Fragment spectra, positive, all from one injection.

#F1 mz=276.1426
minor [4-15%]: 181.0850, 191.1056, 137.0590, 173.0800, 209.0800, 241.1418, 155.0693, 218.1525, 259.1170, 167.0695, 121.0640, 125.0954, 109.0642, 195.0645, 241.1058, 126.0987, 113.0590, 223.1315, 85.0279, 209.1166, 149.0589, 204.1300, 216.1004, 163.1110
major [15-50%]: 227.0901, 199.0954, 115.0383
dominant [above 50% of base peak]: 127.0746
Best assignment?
The ion is C12H22NO6+. Elutes at 5.2 min.
Assigned peaks: 259.1170 C12H19O6+ (NH3 lost); 241.1058 C12H17O5+ (H2O + NH3 lost); 227.0901 C11H15O5+ (CH7NO lost); 209.0800 C11H13O4+ (CH9NO2 lost); 199.0954 C10H15O4+ (C2H7NO2 lost); 195.0645 C10H11O4+ (C2H11NO2 lost); 181.0850 C10H13O3+ (C2H9NO3 lost); 173.0800 C8H13O4+; 167.0695 C9H11O3+; 163.1110 C11H15O+; 155.0693 C8H11O3+; 149.0589 C9H9O2+; 137.0590 C8H9O2+; 127.0746 C7H11O2+; 125.0954 C8H13O+; 121.0640 C8H9O+; 115.0383 C5H7O3+; 113.0590 C6H9O2+; 109.0642 C7H9O+; 85.0279 C4H5O2+

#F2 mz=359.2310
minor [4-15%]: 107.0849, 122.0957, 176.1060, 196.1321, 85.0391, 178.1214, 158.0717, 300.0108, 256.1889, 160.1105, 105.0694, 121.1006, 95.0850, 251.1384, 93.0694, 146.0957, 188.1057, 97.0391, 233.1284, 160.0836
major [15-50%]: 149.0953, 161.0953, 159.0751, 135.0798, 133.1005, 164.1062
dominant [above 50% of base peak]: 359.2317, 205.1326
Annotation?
The ion is C21H31N2O3+. Elutes at 5.2 min.
Assigned peaks: 359.2317 C21H31N2O3+ precursor; 256.1889 C14H26NO3+; 251.1384 C13H19N2O3+; 205.1326 C12H17N2O+; 196.1321 C11H18NO2+; 188.1057 C12H14NO+; 178.1214 C11H16NO+; 176.1060 C11H14NO+; 164.1062 C10H14NO+; 161.0953 C11H13O+; 160.1105 C11H14N+; 159.0751 C6H11N2O3+; 158.0717 C11H10O+•; 149.0953 C10H13O+; 146.0957 C10H12N+; 135.0798 C9H11O+; 133.1005 C10H13+; 122.0957 C8H12N+; 121.1006 C9H13+; 107.0849 C8H11+; 105.0694 C8H9+; 97.0391 C4H5N2O+; 95.0850 C7H11+; 93.0694 C7H9+; 85.0391 C3H5N2O+

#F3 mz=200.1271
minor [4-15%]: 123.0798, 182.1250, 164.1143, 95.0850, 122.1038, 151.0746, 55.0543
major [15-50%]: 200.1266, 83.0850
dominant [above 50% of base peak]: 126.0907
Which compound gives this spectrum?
Ion C10H18NO3+, likely [M+H]+ of C10H17NO3; structure open. Elutes at 5.2 min.
Assigned peaks: 200.1266 C10H18NO3+ precursor; 151.0746 C9H11O2+ (CH7NO lost); 126.0907 C7H12NO+ (C3H6O2 lost); 123.0798 C8H11O+ (C2H7NO2 lost); 95.0850 C7H11+; 83.0850 C6H11+; 55.0543 C4H7+

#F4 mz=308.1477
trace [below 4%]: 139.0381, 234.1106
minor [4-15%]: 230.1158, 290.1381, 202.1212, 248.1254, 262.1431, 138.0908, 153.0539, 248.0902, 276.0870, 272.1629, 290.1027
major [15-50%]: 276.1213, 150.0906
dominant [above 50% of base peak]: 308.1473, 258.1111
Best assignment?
Ion C16H22NO5+, likely [M+H]+ of C16H21NO5; structure open. Elutes at 5.2 min.
Assigned peaks: 308.1473 C16H22NO5+ precursor; 276.1213 C15H18NO4+ (CH4O lost); 262.1431 C15H20NO3+ (CH2O2 lost); 258.1111 C15H16NO3+ (CH6O2 lost); 248.0902 C13H14NO4+ (C3H8O lost); 234.1106 C13H16NO3+ (C3H6O2 lost); 230.1158 C14H16NO2+ (C2H6O3 lost); 202.1212 C13H16NO+; 153.0539 C8H9O3+; 150.0906 C9H12NO+; 139.0381 C7H7O3+; 138.0908 C8H12NO+

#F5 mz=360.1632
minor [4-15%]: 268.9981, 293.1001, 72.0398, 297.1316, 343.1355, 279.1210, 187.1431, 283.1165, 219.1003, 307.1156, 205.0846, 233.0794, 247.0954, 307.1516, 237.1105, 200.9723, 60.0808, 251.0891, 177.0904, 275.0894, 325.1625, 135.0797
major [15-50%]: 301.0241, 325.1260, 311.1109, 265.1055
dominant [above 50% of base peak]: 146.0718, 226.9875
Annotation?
Ion C16H26NO8+, likely [M+NH4]+ of C16H22O8; structure open. Elutes at 5.2 min.
Assigned peaks: 325.1260 C16H21O7+ (H2O + NH3 lost); 311.1109 C15H19O7+ (CH7NO lost); 307.1156 C16H19O6+ (2 H2O + NH3 lost); 297.1316 C15H21O6+ (CH5NO2 lost); 293.1001 C15H17O6+ (CH9NO2 lost); 283.1165 C14H19O6+ (C2H7NO2 lost); 279.1210 C15H19O5+ (CH7NO3 lost); 275.0894 C15H15O5+ (CH11NO3 lost); 265.1055 C14H17O5+ (C2H9NO3 lost); 251.0891 C13H15O5+; 247.0954 C14H15O4+; 237.1105 C13H17O4+; 233.0794 C13H13O4+; 219.1003 C13H15O3+; 177.0904 C11H13O2+; 146.0718 C10H10O+•; 135.0797 C9H11O+

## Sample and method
Listed for the study as a whole: environmental samples, Synechococcus
Instrument: Q Exactive Plus
Preparation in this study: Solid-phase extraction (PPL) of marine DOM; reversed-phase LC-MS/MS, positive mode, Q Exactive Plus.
Material: marine dissolved organic matter
Method: positive mode MS2, Q Exactive Plus
Dataset: DOM Inter-Laboratory-LCMS-2021-Lab030
Keywords: DOM, Interlab study
